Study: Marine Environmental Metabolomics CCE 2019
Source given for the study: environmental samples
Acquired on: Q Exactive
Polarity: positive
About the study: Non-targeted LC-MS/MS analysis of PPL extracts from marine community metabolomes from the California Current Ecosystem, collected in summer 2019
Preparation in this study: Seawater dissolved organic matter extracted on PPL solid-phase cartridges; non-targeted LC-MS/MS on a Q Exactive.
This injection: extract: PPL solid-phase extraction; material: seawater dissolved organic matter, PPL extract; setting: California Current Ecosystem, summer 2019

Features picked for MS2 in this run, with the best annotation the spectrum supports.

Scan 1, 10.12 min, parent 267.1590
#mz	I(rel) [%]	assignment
81.0706	11	C6H9+
83.0862	5	C6H11+
85.0655	5	C5H9O+
95.0861	18	C7H11+
97.0652	7	C6H9O+
105.0704	6	C8H9+
107.0859	8	C8H11+
109.0651	18	C7H9O+
109.1015	9	C8H13+
119.0859	8	C9H11+
121.1014	10	C9H13+
123.0808	22	C8H11O+
123.1169	17	C9H15+
133.1013	8	C10H13+
137.0961	7	C9H13O+
137.1326	6	C10H17+
141.0911	11	C8H13O2+
147.1172	5	C11H15+
151.0756	20	C9H11O2+
151.1485	9	C11H19+
155.1067	8	C9H15O2+
161.1327	10	C12H17+
165.1274	11	C11H17O+
169.0860	11	C9H13O3+
179.1432	83	C12H19O+
183.1020	8	C10H15O3+
189.1278	7	C13H17O+
193.1225	100	C12H17O2+
207.1176	5
207.1384	12	C13H19O2+
221.1326	5
229.1593	5
235.1330	13	C14H19O3+
235.1694	5
239.1637	13
267.1596	46	C15H23O4+ (precursor)
Annotation?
Ion formula C15H23O4+; adduct and structure open.

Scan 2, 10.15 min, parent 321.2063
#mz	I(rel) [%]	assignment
81.0705	13	C6H9+
93.0701	12	C7H9+
95.0861	18	C7H11+
97.0289	23	C5H5O2+
105.0703	14	C8H9+
107.0861	22	C8H11+
109.0655	13	C7H9O+
109.1018	24	C8H13+
119.0859	14	C9H11+
121.1015	18	C9H13+
133.1014	20	C10H13+
135.0804	13	C9H11O+
135.1170	14	C10H15+
145.1013	16	C11H13+
147.1172	13	C11H15+
157.1007	12
159.0807	12	C11H11O+
159.1167	17	C12H15+
173.1329	20	C13H17+
175.1116	12	C12H15O+
177.1278	13	C12H17O+
183.1164	14
187.1117	17	C13H15O+
191.1433	35	C13H19O+
201.1285	13	C14H17O+
219.1382	87	C14H19O2+
229.1225	14
243.1394	13	C16H19O2+
243.1743	14	C17H23O+
247.1317	12
261.1486	19	C16H21O3+
261.1856	19	C17H25O2+
271.1697	15	C18H23O2+
289.1800	34	C18H25O3+
303.1953	15	C19H27O3+
321.2062	100	C19H29O4+ (precursor)
What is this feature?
Ion formula C19H29O4+; adduct and structure open.

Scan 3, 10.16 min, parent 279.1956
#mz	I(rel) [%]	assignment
81.0705	4	C6H9+
93.0705	5	C7H9+
95.0861	6	C7H11+
105.0701	3	C8H9+
107.0859	8	C8H11+
109.1016	3	C8H13+
119.0857	6	C9H11+
121.0651	5	C8H9O+
121.1014	6	C9H13+
123.0808	4	C8H11O+
131.0857	4	C10H11+
133.1015	3	C10H13+
135.0806	6	C9H11O+
135.1170	7	C10H15+
145.1013	14	C11H13+
147.1170	5	C11H15+
149.0235	6
149.0964	6	C10H13O+
159.1170	9	C12H15+
163.1118	24	C11H15O+
173.0963	3
177.1277	3	C12H17O+
187.1120	4
187.1481	6	C14H19+
191.1067	7	C12H15O2+
191.1791	3
193.1225	5	C12H17O2+
201.1637	8	C15H21+
205.1223	7	C13H17O2+
205.1585	5	C14H21O+
219.1404	4
219.1744	22	C15H23O+
229.1587	8	C16H21O+
247.1692	23	C16H23O2+
261.1850	7	C17H25O2+
279.1956	100	C17H27O3+ (precursor)
What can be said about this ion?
Ion formula C17H27O3+; adduct and structure open.

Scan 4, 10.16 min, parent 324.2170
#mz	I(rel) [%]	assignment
81.0705	3
95.0862	2
97.0654	2
107.0861	3
109.1020	2
119.0861	3
121.1016	2
129.0912	3
131.0857	2
133.1013	4
135.1177	2
145.1017	2
149.0964	2
159.1171	2
173.0964	2
173.1328	2
175.1120	2
187.1484	2
191.1069	2
208.1050	2
215.1432	2
219.1754	2
229.1593	4
247.1696	3
257.1536	3
261.1843	2
263.1644	3
264.1411	2
264.1679	24
275.1638	3
279.1956	100	C17H27O3+
289.1799	4	C18H25O3+
289.2157	2
291.1592	2
292.1628	29
307.1897	3
What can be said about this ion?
Ion formula C18H30NO4+; adduct and structure open.

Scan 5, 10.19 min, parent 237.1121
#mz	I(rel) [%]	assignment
81.0706	25	C6H9+
83.0862	44	C6H11+
93.0704	17	C7H9+
95.0859	28	C7H11+
105.0704	12	C8H9+
107.0858	26	C8H11+
109.1015	18	C8H13+
111.0445	16	C6H7O2+
117.0701	12	C9H9+
119.0860	12	C9H11+
121.1015	46	C9H13+
123.1170	14	C9H15+
125.0600	42	C7H9O2+
131.0859	12	C10H11+
133.1014	14	C10H13+
135.0807	12	C9H11O+
135.1166	24	C10H15+
137.0963	14	C9H13O+
139.1119	19	C9H15O+
145.1016	25	C11H13+
149.0967	15	C10H13O+
149.1328	12	C11H17+
153.0550	11	C8H9O3+
159.1167	21	C12H15+
163.0762	11	C10H11O2+
163.1121	30	C11H15O+
177.1275	22
181.1224	100	C11H17O2+
191.1072	25	C12H15O2+
191.1803	15
195.1178	10
201.1640	12
205.1223	13
209.0599	16
209.1175	36	C12H17O3+
219.1748	20
Identity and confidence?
Ion formula C13H17O4+; adduct and structure open.

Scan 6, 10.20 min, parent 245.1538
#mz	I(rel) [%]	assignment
93.0706	3	C7H9+
95.0861	3	C7H11+
97.0652	2	C6H9O+
105.0704	3	C8H9+
107.0860	3	C8H11+
109.0652	8	C7H9O+
119.0858	4	C9H11+
121.0651	9	C8H9O+
121.1013	5	C9H13+
131.0855	3	C10H11+
133.1015	4	C10H13+
135.0812	3	C9H11O+
135.1169	3	C10H15+
137.0962	20	C9H13O+
143.0859	6	C11H11+
145.1013	4	C11H13+
149.0962	34	C10H13O+
157.1013	9	C12H13+
159.1168	4	C12H15+
161.0962	8	C11H13O+
161.1324	3	C12H17+
170.1088	6	C13H14+•
171.0806	2	C12H11O+
171.1171	8	C13H15+
185.0966	5	C13H13O+
185.1327	29	C14H17+
187.1120	5	C13H15O+
189.0905	3
199.1481	9	C15H19+
203.1074	3	C13H15O2+
203.1435	4	C14H19O+
209.1326	5	C16H17+
212.1197	3	C15H16O+•
217.1586	3	C15H21O+
227.1432	24	C16H19O+
245.1537	100	C16H21O2+ (precursor)
Best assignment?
Ion formula C16H21O2+; adduct and structure open.

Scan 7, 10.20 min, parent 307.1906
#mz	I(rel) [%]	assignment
81.0706	5	C6H9+
95.0862	8	C7H11+
105.0706	6	C8H9+
107.0858	8	C8H11+
109.0654	4	C7H9O+
109.1015	5	C8H13+
119.0860	8	C9H11+
121.1017	7	C9H13+
123.0807	4	C8H11O+
133.1011	9	C10H13+
135.0809	5	C9H11O+
135.1171	4	C10H15+
145.1011	10	C11H13+
149.0966	4	C10H13O+
157.1014	5	C12H13+
159.1167	9	C12H15+
173.0962	7	C12H13O+
173.1328	6	C13H17+
175.1123	5	C12H15O+
177.0910	9	C11H13O2+
187.1115	6	C13H15O+
187.1485	6	C14H19+
191.1072	5	C12H15O2+
201.1279	6	C14H17O+
201.1639	4	C15H21+
215.1068	4
215.1438	4	C15H19O+
229.1588	9	C16H21O+
233.1538	100	C15H21O2+
247.1696	8	C16H23O2+
251.0467	18
257.1545	5	C17H21O2+
275.1651	8	C17H23O3+
289.1803	6	C18H25O3+
289.2165	4
307.1942	23	C18H27O4+ (precursor)
What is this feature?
Ion formula C18H27O4+; adduct and structure open.

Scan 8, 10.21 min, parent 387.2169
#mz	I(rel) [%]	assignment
81.0705	25	C6H9+
93.0706	24	C7H9+
95.0497	17	C6H7O+
95.0862	31	C7H11+
105.0703	27	C8H9+
107.0862	28	C8H11+
109.1018	18	C8H13+
119.0860	34	C9H11+
121.1015	28	C9H13+
123.0806	20	C8H11O+
131.0855	23	C10H11+
133.1013	22	C10H13+
145.1010	25	C11H13+
147.0810	17	C10H11O+
147.1173	18	C11H15+
149.0965	17	C10H13O+
157.1012	30	C12H13+
161.0967	19	C11H13O+
171.1166	22	C13H15+
173.0966	18	C12H13O+
183.1173	19	C14H15+
187.1121	19	C13H15O+
197.1331	18	C15H17+
209.1327	18	C16H17+
239.1434	21	C17H19O+
253.1229	17	C17H17O2+
295.1702	24	C20H23O2+
309.1854	26	C21H25O2+
313.1805	20	C20H25O3+
327.1586	17
327.1957	24	C21H27O3+
337.1838	20
355.1534	18
355.1909	34	C22H27O4+
369.2059	24	C23H29O4+
387.2170	100	C23H31O5+ (precursor)
What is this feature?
Ion formula C23H31O5+; adduct and structure open.

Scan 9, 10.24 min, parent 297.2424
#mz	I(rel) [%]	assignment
81.0706	20	C6H9+
83.0861	14	C6H11+
93.0705	13	C7H9+
95.0861	40	C7H11+
97.1015	8	C7H13+
107.0860	22	C8H11+
109.1016	94	C8H13+
111.0808	15	C7H11O+
111.1173	12	C8H15+
113.0602	8	C6H9O2+
119.0858	13	C9H11+
121.1015	25	C9H13+
123.1172	27	C9H15+
133.1015	14	C10H13+
135.1169	17	C10H15+
137.0963	49	C9H13O+
137.1327	12	C10H17+
139.1118	21	C9H15O+
145.1011	9	C11H13+
147.1166	8	C11H15+
149.1326	46	C11H17+
151.1119	14	C10H15O+
151.1482	15	C11H19+
155.1069	8	C9H15O2+
159.1162	8
163.1483	9	C12H19+
173.1323	12
203.1794	17	C15H23+
219.1749	10	C15H23O+
233.2269	20	C17H29+
237.1283	24
243.2108	13	C18H27+
261.2212	20	C18H29O+
265.1230	14
265.1807	21
279.2320	100	C18H31O2+
What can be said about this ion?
Ion formula C18H33O3+; adduct and structure open.

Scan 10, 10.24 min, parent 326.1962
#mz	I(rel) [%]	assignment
81.0705	14	C6H9+
107.0860	8	C8H11+
109.1017	9	C8H13+
115.0394	90	C5H7O3+
127.0756	10	C7H11O2+
139.0391	24	C7H7O3+
147.1161	9
153.0913	23	C9H13O2+
156.1749	15	C10H22N+
161.0961	9	C11H13O+
165.0914	15	C10H13O2+
175.1119	17	C12H15O+
179.1066	14	C11H15O2+
183.1015	10	C10H15O3+
193.1224	15	C12H17O2+
195.1017	62	C11H15O3+
203.1074	11
207.1016	20	C12H15O3+
209.1179	41	C12H17O3+
209.1537	100	C13H21O2+
210.1207	71
218.1541	12	C14H20NO+
221.1173	47	C13H17O3+
225.1119	16
237.1121	29	C13H17O4+
238.1156	67
249.1483	9
253.1077	65	C13H17O5+
253.1440	19	C14H21O4+
259.1696	15
270.1422	14
277.1805	8
278.1750	11	C16H24NO3+
281.1751	24	C16H25O4+
309.1701	23	C17H25O5+
309.2069	49
What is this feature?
Ion formula C17H28NO5+; adduct and structure open.

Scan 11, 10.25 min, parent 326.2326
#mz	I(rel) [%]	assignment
81.0707	3
85.0291	10	C4H5O2+
87.0447	9	C4H7O2+
115.0394	100	C5H7O3+
119.0860	2
133.1014	5	C10H13+
137.0601	2
147.1171	3
161.0964	4
165.0551	2
175.1120	15	C12H15O+
177.1276	7	C12H17O+
179.1069	3
193.1226	11	C12H17O2+
195.1012	3
203.1069	9
207.1376	3
209.1173	7	C12H17O3+
209.1536	8	C13H21O2+
210.1207	14
217.1587	2
218.1544	3
221.1174	54
224.0793	2
231.1742	2
234.0633	2
235.1331	3
237.1123	5
238.1155	14
253.1074	2
253.1436	18	C14H21O4+
259.1694	7	C17H23O2+
270.1419	3
277.1800	4	C17H25O3+
278.1757	2
309.2061	40	C18H29O4+
Annotation?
Ion formula probably C18H32NO4+.

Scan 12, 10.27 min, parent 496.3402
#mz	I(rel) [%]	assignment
81.0706	1
86.0971	19	C5H12N+
95.0861	2
104.1075	84	C5H14NO+
109.1016	1
125.0002	8	C2H6O4P+
184.0736	100	C5H15NO4P+
299.2589	1
313.2737	3
478.3300	9	C24H49NO6P+
496.3404	18	C24H51NO7P+ (precursor)
Annotation?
lysophosphatidylcholine; LPC 16:0; C24H50NO7P; [M+H]+. Branching and the place of the chain on the backbone are not determined.

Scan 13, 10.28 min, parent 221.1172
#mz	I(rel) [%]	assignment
81.0706	2
85.0291	100	C4H5O2+
91.0549	3
95.0499	2
95.0860	3
105.0704	7	C8H9+
109.0653	3
109.1016	2
119.0859	7	C9H11+
121.1012	4
123.0809	3
125.0601	2
133.0650	4
133.1014	18	C10H13+
137.0599	17	C8H9O2+
137.0963	6	C9H13O+
142.0776	2
143.0859	2
147.0805	2
147.1168	10	C11H15+
149.0962	2
151.0755	4	C9H11O2+
151.1123	4	C10H15O+
157.1015	5	C12H13+
160.0884	9
161.0961	25	C11H13O+
161.1325	4
165.0548	16	C9H9O3+
165.0911	3
175.1119	69	C12H15O+
177.1276	2
179.1066	5	C11H15O2+
188.0834	6
193.1225	12	C12H17O2+
203.1065	11	C13H15O2+
221.1167	54	C13H17O3+ (precursor)
Annotation?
Ion formula C13H17O3+; adduct and structure open.

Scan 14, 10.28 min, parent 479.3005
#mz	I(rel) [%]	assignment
81.0706	25	C6H9+
83.0499	38	C5H7O+
93.0705	25	C7H9+
95.0498	14	C6H7O+
95.0862	17	C7H11+
97.0655	9	C6H9O+
105.0704	21	C8H9+
107.0861	25	C8H11+
109.0653	19	C7H9O+
109.1016	100	C8H13+
119.0860	15	C9H11+
121.1016	24	C9H13+
123.1171	24	C9H15+
133.0652	15	C9H9O+
133.1015	15	C10H13+
135.0807	16	C9H11O+
135.1172	11	C10H15+
145.0649	10	C10H9O+
145.1015	40	C11H13+
147.0807	14	C10H11O+
147.1169	10	C11H15+
151.0758	11	C9H11O2+
151.1120	24	C10H15O+
159.1169	25	C12H15+
177.1638	9	C13H21+
183.1174	10	C14H15+
187.1123	17	C13H15O+
193.1591	39	C13H21O+
201.1274	14	C14H17O+
205.1223	17	C13H17O2+
211.1122	13	C15H15O+
229.1228	16	C15H17O2+
247.1320	11
285.1857	10	C19H25O2+
393.2277	17	C22H33O6+
461.2937	15
What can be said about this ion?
Ion formula C27H43O7+; adduct and structure open.

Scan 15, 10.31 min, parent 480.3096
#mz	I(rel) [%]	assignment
79.0550	10	C6H7+
81.0705	28	C6H9+
83.0863	11	C6H11+
93.0705	19	C7H9+
95.0862	24	C7H11+
97.0655	14	C6H9O+
105.0704	14	C8H9+
107.0862	21	C8H11+
109.0654	13	C7H9O+
109.1017	23	C8H13+
119.0858	22	C9H11+
121.1014	20	C9H13+
123.0808	15	C8H11O+
123.1175	12	C9H15+
131.0858	12	C10H11+
133.1015	21	C10H13+
135.1174	15	C10H15+
137.0966	10	C9H13O+
145.1013	15	C11H13+
147.0813	10	C10H11O+
147.1173	12	C11H15+
149.0966	15	C10H13O+
157.1015	12	C12H13+
159.1171	10	C12H15+
161.0963	11	C11H13O+
171.1173	10	C13H15+
173.1326	10	C13H17+
185.1327	12	C14H17+
187.1125	11	C13H15O+
205.1226	12	C13H17O2+
211.1126	11	C15H15O+
225.1283	10	C16H17O+
281.1539	10
339.2900	100	C21H39O3+
413.2320	10
431.2031	13
Which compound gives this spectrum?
Fragments are those of a lysophosphatidylethanolamine. Mass fits LPE 18:1, C23H46NO7P, as [M+H]+.

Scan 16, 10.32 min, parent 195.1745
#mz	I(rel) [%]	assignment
79.0549	3	C6H7+
81.0705	3	C6H9+
83.0499	3	C5H7O+
83.0860	2	C6H11+
85.0653	3	C5H9O+
89.0603	4
93.0705	5	C7H9+
95.0496	3	C6H7O+
95.0860	4	C7H11+
97.0654	4	C6H9O+
97.1017	3	C7H13+
105.0703	2	C8H9+
107.0859	7	C8H11+
109.1016	3	C8H13+
111.0808	7	C7H11O+
121.0649	1
121.1015	9	C9H13+
123.1165	1	C9H15+
125.0964	23	C8H13O+
131.0856	1
133.0859	1
135.0809	5
135.1173	5	C10H15+
137.0598	2
139.0393	3
139.0756	3
139.1119	12	C9H15O+
149.0599	2
149.0963	2
149.1335	2	C11H17+
153.1277	3	C10H17O+
159.1169	2
165.0695	1
167.0705	4
177.1639	2	C13H21+
195.1746	100	C13H23O+ (precursor)
Which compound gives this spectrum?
Ion C13H23O+, likely [M+H]+ of C13H22O; structure open.

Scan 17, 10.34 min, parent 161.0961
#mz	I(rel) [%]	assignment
79.0549	2	C6H7+
91.0548	6	C7H7+
93.0705	3	C7H9+
95.0498	1	C6H7O+
103.0548	1	C8H7+
105.0704	28	C8H9+
107.0496	1	C7H7O+
107.0860	1	C8H11+
115.0546	1	C9H7+
117.0703	2	C9H9+
118.0781	1
119.0858	1	C9H11+
121.0651	4	C8H9O+
128.0623	2
131.0495	1	C9H7O+
131.0858	5	C10H11+
133.0651	3
133.1014	26	C10H13+
143.0857	1	C11H11+
145.0649	1	C10H9O+
146.0727	10	C10H10O+•
161.0962	100	C11H13O+ (precursor)
Identity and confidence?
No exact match. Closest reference: 4-Phenyl-3-buten-2-one, CC(=O)C=Cc1ccccc1 ([M+H]+ 147.0804), shifted by +14.0157 (+CH2). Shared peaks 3, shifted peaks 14. Ion C11H13O+, neutral C11H12O. Most simply one more CH2 (methylated form or homolog), position undetermined. Treat the relationship as a lead only. Possibly an in-source product of 13.

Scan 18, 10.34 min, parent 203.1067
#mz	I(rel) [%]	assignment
105.0703	4	C8H9+
119.0858	1
121.0650	2
133.0649	1
133.1013	4	C10H13+
146.0727	2
147.0805	2
147.1169	1
157.1013	1
160.0884	2
161.0961	100	C11H13O+
175.1118	19	C12H15O+
203.1067	47	C13H15O2+ (precursor)
Best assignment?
Ion formula C13H15O2+; adduct and structure open.
